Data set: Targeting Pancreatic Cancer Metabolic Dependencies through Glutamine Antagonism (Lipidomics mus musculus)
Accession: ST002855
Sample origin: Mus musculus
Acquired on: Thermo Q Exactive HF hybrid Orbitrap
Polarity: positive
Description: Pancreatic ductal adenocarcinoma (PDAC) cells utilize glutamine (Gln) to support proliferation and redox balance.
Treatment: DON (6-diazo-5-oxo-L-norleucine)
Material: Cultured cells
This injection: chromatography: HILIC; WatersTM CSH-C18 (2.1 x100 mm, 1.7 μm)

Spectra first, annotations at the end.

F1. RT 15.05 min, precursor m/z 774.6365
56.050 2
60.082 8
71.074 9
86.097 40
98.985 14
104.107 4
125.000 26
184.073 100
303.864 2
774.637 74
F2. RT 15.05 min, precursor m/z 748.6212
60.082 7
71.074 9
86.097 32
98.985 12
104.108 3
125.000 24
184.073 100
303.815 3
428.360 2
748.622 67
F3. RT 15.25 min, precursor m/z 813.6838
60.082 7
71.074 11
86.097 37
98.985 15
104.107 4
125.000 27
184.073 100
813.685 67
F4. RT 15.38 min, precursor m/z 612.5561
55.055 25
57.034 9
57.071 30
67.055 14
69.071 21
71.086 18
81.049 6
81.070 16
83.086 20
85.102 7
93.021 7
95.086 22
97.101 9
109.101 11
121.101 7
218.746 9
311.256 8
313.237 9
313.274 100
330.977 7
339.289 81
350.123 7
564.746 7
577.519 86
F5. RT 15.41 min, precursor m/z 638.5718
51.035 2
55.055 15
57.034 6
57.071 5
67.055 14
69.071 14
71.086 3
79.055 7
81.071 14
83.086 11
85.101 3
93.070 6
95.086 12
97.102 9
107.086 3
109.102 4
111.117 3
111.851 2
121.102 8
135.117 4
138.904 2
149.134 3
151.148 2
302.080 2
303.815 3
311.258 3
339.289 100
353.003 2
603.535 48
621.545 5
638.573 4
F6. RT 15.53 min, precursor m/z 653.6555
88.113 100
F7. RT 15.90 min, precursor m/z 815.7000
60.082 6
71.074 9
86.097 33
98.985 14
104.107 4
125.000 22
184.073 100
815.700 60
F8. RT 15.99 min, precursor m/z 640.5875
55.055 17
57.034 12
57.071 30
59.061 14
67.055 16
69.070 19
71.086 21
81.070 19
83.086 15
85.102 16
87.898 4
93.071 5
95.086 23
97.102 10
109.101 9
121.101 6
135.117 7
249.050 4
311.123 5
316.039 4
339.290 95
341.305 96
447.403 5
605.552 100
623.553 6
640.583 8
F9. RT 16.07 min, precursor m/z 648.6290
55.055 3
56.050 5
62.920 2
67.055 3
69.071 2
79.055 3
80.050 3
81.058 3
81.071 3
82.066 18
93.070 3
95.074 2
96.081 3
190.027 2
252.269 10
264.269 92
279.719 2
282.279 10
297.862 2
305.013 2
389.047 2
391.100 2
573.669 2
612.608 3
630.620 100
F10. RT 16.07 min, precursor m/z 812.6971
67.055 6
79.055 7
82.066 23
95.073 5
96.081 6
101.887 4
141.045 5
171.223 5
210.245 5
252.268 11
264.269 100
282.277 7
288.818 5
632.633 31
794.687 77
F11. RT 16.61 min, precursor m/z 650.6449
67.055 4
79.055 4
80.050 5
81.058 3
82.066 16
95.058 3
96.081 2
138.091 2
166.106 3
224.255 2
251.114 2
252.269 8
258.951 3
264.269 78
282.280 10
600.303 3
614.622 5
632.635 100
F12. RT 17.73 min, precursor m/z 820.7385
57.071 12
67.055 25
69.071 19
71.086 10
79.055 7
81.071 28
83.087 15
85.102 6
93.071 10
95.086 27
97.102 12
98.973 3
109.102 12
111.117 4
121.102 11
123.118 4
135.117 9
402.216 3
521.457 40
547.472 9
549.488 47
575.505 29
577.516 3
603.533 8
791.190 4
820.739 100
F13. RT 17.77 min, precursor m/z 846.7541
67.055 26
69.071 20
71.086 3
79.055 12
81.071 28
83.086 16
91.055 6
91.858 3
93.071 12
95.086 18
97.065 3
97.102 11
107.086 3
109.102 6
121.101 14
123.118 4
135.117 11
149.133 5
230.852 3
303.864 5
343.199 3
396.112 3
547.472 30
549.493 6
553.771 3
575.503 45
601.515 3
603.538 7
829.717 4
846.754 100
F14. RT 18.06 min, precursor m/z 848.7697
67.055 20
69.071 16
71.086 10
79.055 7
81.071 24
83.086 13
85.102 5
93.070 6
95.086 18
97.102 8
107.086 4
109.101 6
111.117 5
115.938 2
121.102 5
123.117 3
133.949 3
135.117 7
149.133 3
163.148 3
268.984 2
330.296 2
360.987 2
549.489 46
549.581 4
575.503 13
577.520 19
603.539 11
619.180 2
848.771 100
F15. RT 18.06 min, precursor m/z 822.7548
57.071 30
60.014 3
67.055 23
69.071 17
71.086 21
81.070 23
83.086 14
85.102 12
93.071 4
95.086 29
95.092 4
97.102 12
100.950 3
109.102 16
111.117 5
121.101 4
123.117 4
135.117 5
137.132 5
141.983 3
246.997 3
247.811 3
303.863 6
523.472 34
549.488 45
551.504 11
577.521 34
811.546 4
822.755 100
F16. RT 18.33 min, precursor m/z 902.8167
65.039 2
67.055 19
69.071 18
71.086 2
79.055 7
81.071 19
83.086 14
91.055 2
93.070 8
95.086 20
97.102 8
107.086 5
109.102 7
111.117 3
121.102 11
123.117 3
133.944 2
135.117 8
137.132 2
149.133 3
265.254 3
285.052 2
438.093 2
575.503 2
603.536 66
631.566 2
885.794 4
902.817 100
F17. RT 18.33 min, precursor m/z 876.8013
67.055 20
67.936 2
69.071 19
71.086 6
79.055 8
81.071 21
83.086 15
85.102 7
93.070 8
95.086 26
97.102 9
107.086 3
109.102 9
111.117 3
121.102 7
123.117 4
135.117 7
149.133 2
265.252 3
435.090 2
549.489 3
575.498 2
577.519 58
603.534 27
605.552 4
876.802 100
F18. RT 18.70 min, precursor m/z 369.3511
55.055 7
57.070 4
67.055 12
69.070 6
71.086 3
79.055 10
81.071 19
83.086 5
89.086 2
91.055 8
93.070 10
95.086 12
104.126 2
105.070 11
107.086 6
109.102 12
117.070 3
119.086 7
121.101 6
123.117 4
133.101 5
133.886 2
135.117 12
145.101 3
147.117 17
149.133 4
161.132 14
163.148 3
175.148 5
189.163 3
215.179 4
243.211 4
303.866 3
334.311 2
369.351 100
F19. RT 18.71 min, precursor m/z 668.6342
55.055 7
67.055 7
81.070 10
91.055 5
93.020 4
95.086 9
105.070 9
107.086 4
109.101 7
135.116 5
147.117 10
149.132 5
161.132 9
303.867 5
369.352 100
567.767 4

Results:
F1 (774.6365): Lipid: PC O-36:1 (C44H88NO7P, [M+H]+). Sum composition; the individual chains are not resolved.
Peak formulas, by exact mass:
  774.637 C44H89NO7P+ (precursor)
  184.073 C5H15NO4P+
  125.000 C2H6O4P+
  98.985 H4O4P+
  86.097 C5H12N+
  60.082 C3H10N+
F2 (748.6212): ether phosphatidylcholine; PC O-34:0; C42H86NO7P; [M+H]+. Sum composition; the individual chains are not resolved.
Peak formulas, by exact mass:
  748.622 C42H87NO7P+ (precursor)
  184.073 C5H15NO4P+
  125.000 C2H6O4P+
  98.985 H4O4P+
  86.097 C5H12N+
  60.082 C3H10N+
F3 (813.6838): Level 3: SM 42:2;O2 | C47H93N2O6P | [M+H]+. Sum composition; the individual chains are not resolved.
Peak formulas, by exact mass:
  813.685 C47H94N2O6P+ (precursor)
  184.073 C5H15NO4P+
  125.000 C2H6O4P+
  98.985 H4O4P+
  86.097 C5H12N+
  60.082 C3H10N+
F4 (612.5561): Level 3: DG 16:0_18:1 | C37H70O5 | [M+NH4]+. Chain lengths come from the fragments; sn-positions and double-bond positions are open.
Peak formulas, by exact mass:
  121.101 C9H13+
  109.101 C8H13+
  97.101 C7H13+
  95.086 C7H11+
  85.102 C6H13+
  83.086 C6H11+
  81.070 C6H9+
  71.086 C5H11+
  69.071 C5H9+
  67.055 C5H7+
  57.071 C4H9+
  57.034 C3H5O+
  55.055 C4H7+
F5 (638.5718): Lipid: DG 18:1_18:1 (C39H72O5, [M+NH4]+). Double-bond positions are not determined.
Peak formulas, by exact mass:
  638.573 C39H76NO5+ (precursor)
  135.117 C10H15+
  121.102 C9H13+
  109.102 C8H13+
  97.102 C7H13+
  95.086 C7H11+
  93.070 C7H9+
  83.086 C6H11+
  81.071 C6H9+
  79.055 C6H7+
  69.071 C5H9+
  67.055 C5H7+
  57.071 C4H9+
  57.034 C3H5O+
  55.055 C4H7+
F6 (653.6555): Formula only (level 4): C41H84N2O3, [M+H]+.
Peak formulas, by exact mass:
  88.113 C5H14N+
F7 (815.7000): SM 42:1;O2, C47H95N2O6P, [M+H]+; sphingomyelin by its class-specific fragments.
Peak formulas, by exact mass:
  815.700 C47H96N2O6P+ (precursor)
  184.073 C5H15NO4P+
  125.000 C2H6O4P+
  104.107 C5H14NO+
  98.985 H4O4P+
  86.097 C5H12N+
  60.082 C3H10N+
F8 (640.5875): [M+NH4]+ of DG 18:0_18:1, C39H74O5 (rule-based lipid annotation).
Peak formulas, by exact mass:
  640.583 C39H78NO5+ (precursor)
  605.552 C39H73O4+ (H2O + NH3 lost)
  135.117 C10H15+
  121.101 C9H13+
  109.101 C8H13+
  97.102 C7H13+
  95.086 C7H11+
  93.071 C7H9+
  85.102 C6H13+
  83.086 C6H11+
  81.070 C6H9+
  71.086 C5H11+
  69.070 C5H9+
  67.055 C5H7+
  57.071 C4H9+
  57.034 C3H5O+
  55.055 C4H7+
F9 (648.6290): Level 3: Cer 18:1;O2/24:1 | C42H81NO3 | [M+H]+.
Peak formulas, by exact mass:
  630.620 C42H80NO2+ (H2O lost)
  82.066 C5H8N+
  56.050 C3H6N+
F10 (812.6971): Lipid: HexCer 18:1;O2/24:0 (C48H93NO8, [M+H]+). Double-bond positions are not determined.
Peak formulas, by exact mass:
  96.081 C6H10N+
  82.066 C5H8N+
  79.055 C6H7+
  67.055 C5H7+
F11 (650.6449): Head-group and chain ions give ceramide: Cer 18:1;O2/24:0, C42H83NO3, [M+H]+. Double-bond positions are not determined.
Peak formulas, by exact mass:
  282.280 C18H36NO+
  82.066 C5H8N+
  80.050 C5H6N+
  79.055 C6H7+
  67.055 C5H7+
F12 (820.7385): [M+NH4]+ of TG 48:2, C51H94O6 (rule-based lipid annotation).
Peak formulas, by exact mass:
  820.739 C51H98NO6+ (precursor)
  135.117 C10H15+
  123.118 C9H15+
  121.102 C9H13+
  111.117 C8H15+
  109.102 C8H13+
  97.102 C7H13+
  95.086 C7H11+
  93.071 C7H9+
  85.102 C6H13+
  83.087 C6H11+
  81.071 C6H9+
  79.055 C6H7+
  71.086 C5H11+
  69.071 C5H9+
  67.055 C5H7+
  57.071 C4H9+
F13 (846.7541): Level 3: TG 50:3 | C53H96O6 | [M+NH4]+.
Peak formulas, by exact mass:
  846.754 C53H100NO6+ (precursor)
  603.538 C39H71O4+
  149.133 C11H17+
  135.117 C10H15+
  123.118 C9H15+
  121.101 C9H13+
  109.102 C8H13+
  107.086 C8H11+
  97.102 C7H13+
  97.065 C6H9O+
  95.086 C7H11+
  93.071 C7H9+
  91.055 C7H7+
  83.086 C6H11+
  81.071 C6H9+
  79.055 C6H7+
  71.086 C5H11+
  69.071 C5H9+
  67.055 C5H7+
F14 (848.7697): Lipid: TG 50:2 (C53H98O6, [M+NH4]+).
Peak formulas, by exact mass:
  848.771 C53H102NO6+ (precursor)
  603.539 C39H71O4+
  549.489 C35H65O4+
  163.148 C12H19+
  149.133 C11H17+
  135.117 C10H15+
  123.117 C9H15+
  121.102 C9H13+
  111.117 C8H15+
  109.101 C8H13+
  107.086 C8H11+
  97.102 C7H13+
  95.086 C7H11+
  93.070 C7H9+
  85.102 C6H13+
  83.086 C6H11+
  81.071 C6H9+
  79.055 C6H7+
  71.086 C5H11+
  69.071 C5H9+
  67.055 C5H7+
F15 (822.7548): triacylglycerol; TG 48:1; C51H96O6; [M+NH4]+.
Peak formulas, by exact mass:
  822.755 C51H100NO6+ (precursor)
  577.521 C37H69O4+
  135.117 C10H15+
  123.117 C9H15+
  111.117 C8H15+
  109.102 C8H13+
  97.102 C7H13+
  95.086 C7H11+
  93.071 C7H9+
  85.102 C6H13+
  83.086 C6H11+
  81.070 C6H9+
  71.086 C5H11+
  69.071 C5H9+
  67.055 C5H7+
  57.071 C4H9+
F16 (902.8167): Level 3: TG 54:3 | C57H104O6 | [M+NH4]+. Sum composition; the individual chains are not resolved.
Peak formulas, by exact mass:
  902.817 C57H108NO6+ (precursor)
  885.794 C57H105O6+ (NH3 lost)
  265.254 C18H33O+
  149.133 C11H17+
  135.117 C10H15+
  123.117 C9H15+
  121.102 C9H13+
  111.117 C8H15+
  109.102 C8H13+
  107.086 C8H11+
  97.102 C7H13+
  95.086 C7H11+
  93.070 C7H9+
  83.086 C6H11+
  81.071 C6H9+
  79.055 C6H7+
  69.071 C5H9+
  67.055 C5H7+
F17 (876.8013): Level 3: TG 52:2 | C55H102O6 | [M+NH4]+.
Peak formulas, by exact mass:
  876.802 C55H106NO6+ (precursor)
  605.552 C39H73O4+
  135.117 C10H15+
  123.117 C9H15+
  121.102 C9H13+
  111.117 C8H15+
  109.102 C8H13+
  107.086 C8H11+
  97.102 C7H13+
  95.086 C7H11+
  93.070 C7H9+
  85.102 C6H13+
  83.086 C6H11+
  81.071 C6H9+
  79.055 C6H7+
  71.086 C5H11+
  69.071 C5H9+
  67.055 C5H7+
F18 (369.3511): The ion is C27H45+.
Structure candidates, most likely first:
  Cholestan-3-One, CC(C)CCCC(C)C1CCC2C3CCC4CC(=O)CCC4(C)C3CCC12C as [M+H-H2O]+, p=18%
  5-beta-cholestan-3-beta,6-beta-diol, CC(C)CCCC(C)C1CCC2C3CC(O)C4CC(O)CCC4(C)C3CCC12C as [M+H-2H2O]+, p=7%
  5beta-cholestane-3alpha,7alpha-diol, CC(C)CCCC(C)C1CCC2C3C(O)CC4CC(O)CCC4(C)C3CCC12C as [M+H-2H2O]+, p=6%
  5alpha-Hydroxycholesterol, CC(C)CCCC(C)C1CCC2C3CCC4(O)CC(O)CCC4(C)C3CCC12C as [M+H-2H2O]+, p=6%
  CC(C)CCCC(C)C1CCC2C3CCC4CC(O)CC(O)C4(C)C3CCC12C as [M+H-2H2O]+, p=5%
  not listed, p=58%
Peak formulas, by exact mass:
  369.351 C27H45+ (precursor)
  243.211 C18H27+
  175.148 C13H19+
  161.132 C12H17+
  149.133 C11H17+
  147.117 C11H15+
  135.117 C10H15+
  133.101 C10H13+
  123.117 C9H15+
  121.101 C9H13+
  119.086 C9H11+
  117.070 C9H9+
  109.102 C8H13+
  107.086 C8H11+
  105.070 C8H9+
  95.086 C7H11+
  93.070 C7H9+
  91.055 C7H7+
  83.086 C6H11+
  81.071 C6H9+
  79.055 C6H7+
  71.086 C5H11+
  69.070 C5H9+
  67.055 C5H7+
  57.070 C4H9+
  55.055 C4H7+
F19 (668.6342): Fragments are those of a cholesteryl ester. Mass fits CE 18:1, C45H78O2, as [M+NH4]+. The chain is known only by its carbons and double bonds.
Peak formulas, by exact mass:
  161.132 C12H17+
  147.117 C11H15+
  109.101 C8H13+
  107.086 C8H11+
  105.070 C8H9+
  95.086 C7H11+
  91.055 C7H7+
  81.070 C6H9+
  67.055 C5H7+
  55.055 C4H7+
